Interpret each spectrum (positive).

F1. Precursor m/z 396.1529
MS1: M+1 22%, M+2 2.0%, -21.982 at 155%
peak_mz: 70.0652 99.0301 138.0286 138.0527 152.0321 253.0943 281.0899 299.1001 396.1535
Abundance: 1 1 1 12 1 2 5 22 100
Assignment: Likely formula C19H23N3O5 ([M+Na]+, ion C19H23N3NaO5+). Confidence 0.98. RT 498 s. CE 32.
Candidates for C19H23N3O5 [M+Na]+, with the chance of each: O=C1CCC(C(=O)NC(Cc2ccccc2)C(=O)N2CCCC2C(=O)O)N1: 0.48 | CC(C)CC(C(=O)N1CCCC1C(=O)O)n1c(O)nc2ccccc2c1=O: 0.05 | other: 0.47

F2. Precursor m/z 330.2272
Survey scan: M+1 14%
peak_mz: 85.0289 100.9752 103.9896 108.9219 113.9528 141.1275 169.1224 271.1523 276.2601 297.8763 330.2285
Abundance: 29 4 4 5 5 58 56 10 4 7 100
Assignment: Ion formula C17H32NO5+; adduct and structure open. Confidence 0.96. RT 499 s. CE 32.

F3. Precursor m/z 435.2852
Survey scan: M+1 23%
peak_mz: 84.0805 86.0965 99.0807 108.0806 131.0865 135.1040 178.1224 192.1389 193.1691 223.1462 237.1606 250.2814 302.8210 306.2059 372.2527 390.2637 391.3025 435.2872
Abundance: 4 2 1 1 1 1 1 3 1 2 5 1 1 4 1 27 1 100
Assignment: Ion formula probably C24H39N2O5+. Confidence 0.51. RT 500 s. CE 32.

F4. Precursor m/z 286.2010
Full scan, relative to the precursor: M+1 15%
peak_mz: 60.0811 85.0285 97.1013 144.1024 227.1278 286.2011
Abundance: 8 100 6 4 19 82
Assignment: Ion formula C15H28NO4+; adduct and structure open. Class: Fatty Acyls. Confidence 1.00. RT 501 s. CE 32.

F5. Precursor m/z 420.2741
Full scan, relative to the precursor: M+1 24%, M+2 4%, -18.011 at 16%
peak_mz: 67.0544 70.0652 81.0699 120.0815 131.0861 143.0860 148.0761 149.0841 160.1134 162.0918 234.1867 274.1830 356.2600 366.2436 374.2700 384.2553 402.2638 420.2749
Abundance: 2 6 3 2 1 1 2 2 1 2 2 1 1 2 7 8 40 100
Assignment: Likely formula C24H37NO5 ([M+H]+, ion C24H38NO5+). Confidence 0.86. RT 502 s. CE 32.
Candidates for C24H37NO5 [M+H]+, with the chance of each: Aspochalasin E, CC1=CC2C=C(C)C(C)C3C(CC(C)C)NC(=O)C23C(=O)CC(O)C(O)C(O)CC1: 0.15 | other: 0.85

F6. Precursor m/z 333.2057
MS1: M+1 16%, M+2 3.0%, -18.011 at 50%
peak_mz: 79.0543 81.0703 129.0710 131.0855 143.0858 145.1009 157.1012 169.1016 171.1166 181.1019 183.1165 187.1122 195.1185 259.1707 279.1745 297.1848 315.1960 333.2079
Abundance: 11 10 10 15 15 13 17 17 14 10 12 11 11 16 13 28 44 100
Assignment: Ion formula C20H29O4+; adduct and structure open. Confidence 1.00. RT 503 s. CE 32.

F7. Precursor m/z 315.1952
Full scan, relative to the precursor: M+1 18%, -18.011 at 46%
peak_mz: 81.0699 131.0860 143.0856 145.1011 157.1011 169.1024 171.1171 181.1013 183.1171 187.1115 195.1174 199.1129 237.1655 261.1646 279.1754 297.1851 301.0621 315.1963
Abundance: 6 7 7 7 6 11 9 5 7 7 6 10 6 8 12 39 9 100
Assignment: Ion formula C20H27O3+; adduct and structure open. Confidence 1.00. RT 503 s. CE 32.

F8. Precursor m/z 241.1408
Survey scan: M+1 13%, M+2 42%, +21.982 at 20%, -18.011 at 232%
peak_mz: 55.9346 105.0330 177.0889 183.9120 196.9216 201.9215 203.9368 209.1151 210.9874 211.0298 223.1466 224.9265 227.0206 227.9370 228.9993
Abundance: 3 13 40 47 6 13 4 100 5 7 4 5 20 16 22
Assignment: Not annotated. RT 504 s. CE 32.

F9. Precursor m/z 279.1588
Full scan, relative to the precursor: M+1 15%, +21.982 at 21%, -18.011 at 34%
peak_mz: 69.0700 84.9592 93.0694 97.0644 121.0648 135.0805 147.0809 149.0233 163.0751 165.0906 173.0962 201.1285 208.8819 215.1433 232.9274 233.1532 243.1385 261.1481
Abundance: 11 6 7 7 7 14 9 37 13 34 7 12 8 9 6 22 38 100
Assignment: Likely formula C16H22O4 ([M+H]+, ion C16H23O4+). Confidence 0.84. RT 504 s. CE 32.

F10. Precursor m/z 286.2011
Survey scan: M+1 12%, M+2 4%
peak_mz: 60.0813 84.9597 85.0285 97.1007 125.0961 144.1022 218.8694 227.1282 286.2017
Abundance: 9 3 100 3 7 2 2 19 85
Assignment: Ion formula C15H28NO4+; adduct and structure open. Class: Fatty Acyls. Confidence 1.00. RT 506 s. CE 32.

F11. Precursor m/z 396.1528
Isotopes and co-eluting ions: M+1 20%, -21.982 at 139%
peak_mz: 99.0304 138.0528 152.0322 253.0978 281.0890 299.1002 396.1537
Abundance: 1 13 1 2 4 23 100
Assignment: Likely formula C19H23N3O5 ([M+Na]+, ion C19H23N3NaO5+). Confidence 0.98. RT 507 s. CE 32.
Candidates for C19H23N3O5 [M+Na]+, with the chance of each: O=C1CCC(C(=O)NC(Cc2ccccc2)C(=O)N2CCCC2C(=O)O)N1: 0.48 | CC(C)CC(C(=O)N1CCCC1C(=O)O)n1c(O)nc2ccccc2c1=O: 0.05 | other: 0.47

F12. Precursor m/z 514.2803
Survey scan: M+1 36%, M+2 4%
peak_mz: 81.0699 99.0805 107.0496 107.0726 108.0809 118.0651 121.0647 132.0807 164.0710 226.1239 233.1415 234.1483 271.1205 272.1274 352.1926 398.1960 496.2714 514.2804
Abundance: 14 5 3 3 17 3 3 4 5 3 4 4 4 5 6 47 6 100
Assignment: Ion formula probably C29H40NO7+. Confidence 0.81. RT 507 s. CE 32.

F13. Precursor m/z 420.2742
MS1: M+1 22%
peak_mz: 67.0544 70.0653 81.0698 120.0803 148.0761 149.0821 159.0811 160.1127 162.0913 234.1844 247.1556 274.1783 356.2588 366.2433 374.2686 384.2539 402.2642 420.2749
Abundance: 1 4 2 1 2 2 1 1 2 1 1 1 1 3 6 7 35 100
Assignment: Likely formula C24H37NO5 ([M+H]+, ion C24H38NO5+). Confidence 0.86. RT 507 s. CE 32.
Candidates for C24H37NO5 [M+H]+, with the chance of each: Aspochalasin E, CC1=CC2C=C(C)C(C)C3C(CC(C)C)NC(=O)C23C(=O)CC(O)C(O)C(O)CC1: 0.15 | other: 0.85

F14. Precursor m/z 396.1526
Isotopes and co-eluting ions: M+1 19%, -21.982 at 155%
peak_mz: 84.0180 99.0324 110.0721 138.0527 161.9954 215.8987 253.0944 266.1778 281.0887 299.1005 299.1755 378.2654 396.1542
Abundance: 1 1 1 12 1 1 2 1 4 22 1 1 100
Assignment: Likely formula C19H23N3O5 ([M+Na]+, ion C19H23N3NaO5+). Confidence 0.97. RT 510 s. CE 32.
Candidates for C19H23N3O5 [M+Na]+, with the chance of each: O=C1CCC(C(=O)NC(Cc2ccccc2)C(=O)N2CCCC2C(=O)O)N1: 0.48 | CC(C)CC(C(=O)N1CCCC1C(=O)O)n1c(O)nc2ccccc2c1=O: 0.05 | other: 0.47

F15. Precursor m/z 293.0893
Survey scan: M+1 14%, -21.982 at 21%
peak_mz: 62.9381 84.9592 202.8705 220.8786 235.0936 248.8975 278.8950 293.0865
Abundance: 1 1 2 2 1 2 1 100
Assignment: No confident match or formula. RT 510 s. CE 32.

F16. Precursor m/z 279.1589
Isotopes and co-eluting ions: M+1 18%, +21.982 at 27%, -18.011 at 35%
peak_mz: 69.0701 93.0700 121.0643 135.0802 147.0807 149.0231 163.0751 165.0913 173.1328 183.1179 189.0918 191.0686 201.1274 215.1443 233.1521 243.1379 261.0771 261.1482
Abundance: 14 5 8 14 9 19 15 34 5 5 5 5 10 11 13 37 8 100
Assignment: Likely formula C16H22O4 ([M+H]+, ion C16H23O4+). Confidence 0.85. RT 511 s. CE 32.
Candidates for C16H22O4 [M+H]+, with the chance of each: CC1=C(C)C(=O)C(CCCCCCC(=O)O)=C(C)C1=O: 0.21 | other: 0.79

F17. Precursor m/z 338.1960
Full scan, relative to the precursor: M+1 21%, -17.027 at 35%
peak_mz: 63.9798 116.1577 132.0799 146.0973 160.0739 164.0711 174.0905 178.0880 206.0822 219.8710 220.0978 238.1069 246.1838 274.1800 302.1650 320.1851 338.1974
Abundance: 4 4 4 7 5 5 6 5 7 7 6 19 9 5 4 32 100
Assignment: Ion formula C18H28NO5+; adduct and structure open. Confidence 0.94. RT 511 s. CE 32.

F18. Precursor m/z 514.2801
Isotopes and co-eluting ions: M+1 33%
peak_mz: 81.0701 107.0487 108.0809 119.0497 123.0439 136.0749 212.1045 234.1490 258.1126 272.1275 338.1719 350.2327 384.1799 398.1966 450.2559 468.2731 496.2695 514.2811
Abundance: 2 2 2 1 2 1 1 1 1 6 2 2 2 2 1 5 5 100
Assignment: Ion formula C29H40NO7+; adduct and structure open. Confidence 0.93. RT 515 s. CE 32.

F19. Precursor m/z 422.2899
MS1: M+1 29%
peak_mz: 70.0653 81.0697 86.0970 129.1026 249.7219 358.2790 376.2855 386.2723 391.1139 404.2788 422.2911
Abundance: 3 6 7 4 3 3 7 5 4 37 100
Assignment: Ion formula C24H40NO5+; adduct and structure open. Confidence 0.99. RT 521 s. CE 32.

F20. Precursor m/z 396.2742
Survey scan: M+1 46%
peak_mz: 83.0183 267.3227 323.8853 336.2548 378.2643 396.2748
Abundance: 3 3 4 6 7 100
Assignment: Ion formula C22H38NO5+; adduct and structure open. Confidence 0.96. RT 522 s. CE 32.

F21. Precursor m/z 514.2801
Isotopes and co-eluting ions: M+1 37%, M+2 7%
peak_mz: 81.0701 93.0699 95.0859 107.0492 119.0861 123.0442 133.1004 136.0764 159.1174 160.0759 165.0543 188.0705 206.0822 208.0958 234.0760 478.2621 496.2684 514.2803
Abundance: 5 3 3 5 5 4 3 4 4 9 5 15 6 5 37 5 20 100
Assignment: Ion formula probably C29H40NO7+. Confidence 0.77. RT 525 s. CE 32.

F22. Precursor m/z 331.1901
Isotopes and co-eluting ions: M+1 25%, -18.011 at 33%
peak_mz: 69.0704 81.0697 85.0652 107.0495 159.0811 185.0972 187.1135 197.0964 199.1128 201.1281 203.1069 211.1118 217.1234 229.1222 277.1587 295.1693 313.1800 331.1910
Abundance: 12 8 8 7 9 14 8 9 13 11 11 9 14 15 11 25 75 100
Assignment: Ion formula C20H27O4+; adduct and structure open. Confidence 1.00. RT 525 s. CE 32.

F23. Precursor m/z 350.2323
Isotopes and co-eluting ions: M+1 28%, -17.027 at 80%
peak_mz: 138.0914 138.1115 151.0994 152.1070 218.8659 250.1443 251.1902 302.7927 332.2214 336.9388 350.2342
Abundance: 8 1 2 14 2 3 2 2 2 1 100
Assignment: Ion formula C20H32NO4+; adduct and structure open. Confidence 0.99. RT 527 s. CE 32.

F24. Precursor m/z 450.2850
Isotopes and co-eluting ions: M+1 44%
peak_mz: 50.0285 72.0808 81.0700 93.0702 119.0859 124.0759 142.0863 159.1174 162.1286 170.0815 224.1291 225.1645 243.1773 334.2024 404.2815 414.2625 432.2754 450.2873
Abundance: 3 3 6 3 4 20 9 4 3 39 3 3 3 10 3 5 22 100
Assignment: Ion formula C25H40NO6+; adduct and structure open. Confidence 0.98. RT 527 s. CE 32.

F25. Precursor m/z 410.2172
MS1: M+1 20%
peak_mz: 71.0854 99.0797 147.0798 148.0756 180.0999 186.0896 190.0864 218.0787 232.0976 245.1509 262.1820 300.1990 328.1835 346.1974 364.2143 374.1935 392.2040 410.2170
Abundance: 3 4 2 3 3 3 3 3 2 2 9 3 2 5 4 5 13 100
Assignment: Unknown. RT 528 s. CE 32.

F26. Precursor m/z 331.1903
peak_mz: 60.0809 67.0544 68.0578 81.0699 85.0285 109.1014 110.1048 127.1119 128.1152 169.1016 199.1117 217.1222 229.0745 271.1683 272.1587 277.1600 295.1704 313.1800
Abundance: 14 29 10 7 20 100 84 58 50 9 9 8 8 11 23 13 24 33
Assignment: Ion formula C20H27O4+; adduct and structure open. Confidence 0.98. RT 530 s. CE 32.

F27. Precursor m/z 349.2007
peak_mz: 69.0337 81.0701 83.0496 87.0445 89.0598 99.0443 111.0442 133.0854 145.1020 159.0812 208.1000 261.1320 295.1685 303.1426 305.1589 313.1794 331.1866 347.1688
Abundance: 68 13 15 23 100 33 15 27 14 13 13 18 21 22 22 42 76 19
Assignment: Likely formula C20H28O5 ([M+H]+, ion C20H29O5+). Confidence 0.92. RT 530 s. CE 32.

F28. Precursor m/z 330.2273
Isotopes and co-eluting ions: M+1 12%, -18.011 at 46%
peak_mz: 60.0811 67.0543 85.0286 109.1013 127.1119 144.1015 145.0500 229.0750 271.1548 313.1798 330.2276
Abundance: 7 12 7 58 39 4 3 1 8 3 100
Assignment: Likely formula C17H31NO5 ([M+H]+, ion C17H32NO5+). Confidence 0.90. RT 533 s. CE 32.

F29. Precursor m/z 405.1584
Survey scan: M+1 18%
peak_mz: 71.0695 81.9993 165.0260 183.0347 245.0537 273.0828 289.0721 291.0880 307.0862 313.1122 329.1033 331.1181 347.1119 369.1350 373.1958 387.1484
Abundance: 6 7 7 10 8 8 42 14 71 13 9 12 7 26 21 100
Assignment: Formula only (level 4): C17H18F2N8O2, [M+H]+. RT 533 s. CE 32.

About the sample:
Mass spectrometer: Thermo Q Exactive HF-X Orbitrap
Run type: pooled QC
This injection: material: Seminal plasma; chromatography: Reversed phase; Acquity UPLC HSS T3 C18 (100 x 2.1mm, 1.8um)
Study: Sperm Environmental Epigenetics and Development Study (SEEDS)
